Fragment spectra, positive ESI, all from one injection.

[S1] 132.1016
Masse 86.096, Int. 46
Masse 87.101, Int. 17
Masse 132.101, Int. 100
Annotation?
Likely formula C6H13NO2 ([M+H]+, ion C6H14NO2+). Likely class: Carboxylic acids and derivatives. Observed at 7.4 min.
Candidates for C6H13NO2 [M+H]+, with the chance of each: Leucine, CC(C)CC(N)C(=O)O: 31%; Isoleucine, CCC(C)C(N)C(=O)O: 7%; other: 62%
Peak assignments: 132.101 = precursor; 86.096 = C5H12N+ (CH2O2 lost)

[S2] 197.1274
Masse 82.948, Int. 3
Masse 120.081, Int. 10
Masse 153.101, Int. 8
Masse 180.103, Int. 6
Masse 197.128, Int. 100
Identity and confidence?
Ion formula C10H17N2O2+; adduct and structure open. Observed at 8.5 min.
Peak assignments: 197.128 = precursor; 180.103 = C10H14NO2+ (NH3 lost); 153.101 = C8H13N2O+ (C2H4O lost); 120.081 = C8H10N+ (C2H7NO2 lost)

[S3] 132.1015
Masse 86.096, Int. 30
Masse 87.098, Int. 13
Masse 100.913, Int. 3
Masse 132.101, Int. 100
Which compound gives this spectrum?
Likely formula C6H13NO2 ([M+H]+, ion C6H14NO2+). Likely class: Carboxylic acids and derivatives. Observed at 7.1 min.
Candidates for C6H13NO2 [M+H]+, with the chance of each: Isoleucine, CCC(C)C(N)C(=O)O: 30%; Leucine, CC(C)CC(N)C(=O)O: 5%; other: 65%
Peak assignments: 132.101 = precursor; 86.096 = C5H12N+ (CH2O2 lost)

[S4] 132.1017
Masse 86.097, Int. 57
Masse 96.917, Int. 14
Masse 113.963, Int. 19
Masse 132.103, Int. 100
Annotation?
Likely formula C6H13NO2 ([M+H]+, ion C6H14NO2+). Likely class: Carboxylic acids and derivatives. Observed at 7.9 min.
Candidates for C6H13NO2 [M+H]+, with the chance of each: Isoleucine, CCC(C)C(N)C(=O)O: 30%; Leucine, CC(C)CC(N)C(=O)O: 5%; other: 65%
Peak assignments: 132.103 = precursor; 86.097 = C5H12N+ (CH2O2 lost)

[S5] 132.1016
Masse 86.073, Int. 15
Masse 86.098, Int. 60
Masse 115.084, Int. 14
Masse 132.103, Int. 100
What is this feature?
Likely formula C6H13NO2 ([M+H]+, ion C6H14NO2+). Likely class: Carboxylic acids and derivatives. Observed at 7.5 min.
Candidates for C6H13NO2 [M+H]+, with the chance of each: Isoleucine, CCC(C)C(N)C(=O)O: 30%; Leucine, CC(C)CC(N)C(=O)O: 5%; other: 65%
Peak assignments: 132.103 = precursor; 86.098 = C5H12N+ (CH2O2 lost)

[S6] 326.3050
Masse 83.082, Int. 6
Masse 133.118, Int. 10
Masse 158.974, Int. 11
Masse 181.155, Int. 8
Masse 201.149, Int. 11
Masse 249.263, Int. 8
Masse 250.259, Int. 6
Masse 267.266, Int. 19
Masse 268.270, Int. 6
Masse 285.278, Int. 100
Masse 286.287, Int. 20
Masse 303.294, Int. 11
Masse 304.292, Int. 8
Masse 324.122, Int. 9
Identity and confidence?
Ion formula C20H40NO2+; adduct and structure open. Observed at 8.3 min.
Peak assignments: 285.278 = C18H37O2+ (C2H3N lost); 267.266 = C18H35O+ (C2H5NO lost)

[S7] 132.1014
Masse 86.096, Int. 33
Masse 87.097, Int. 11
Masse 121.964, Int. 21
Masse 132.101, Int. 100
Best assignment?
Likely formula C6H13NO2 ([M+H]+, ion C6H14NO2+). Likely class: Carboxylic acids and derivatives. Observed at 7.3 min.
Candidates for C6H13NO2 [M+H]+, with the chance of each: Isoleucine, CCC(C)C(N)C(=O)O: 30%; Leucine, CC(C)CC(N)C(=O)O: 5%; other: 65%
Peak assignments: 132.101 = precursor; 86.096 = C5H12N+ (CH2O2 lost)

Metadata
Species: Staphylococcus epidermidis
Mass spectrometer: maXis
Material: bacterial culture supernatant extract
Extract: methanol
Setting: healthy human skin isolate
Medium: Tryptic Soy Broth
Dataset: Staphylococcus healthy skin isolates
Accession: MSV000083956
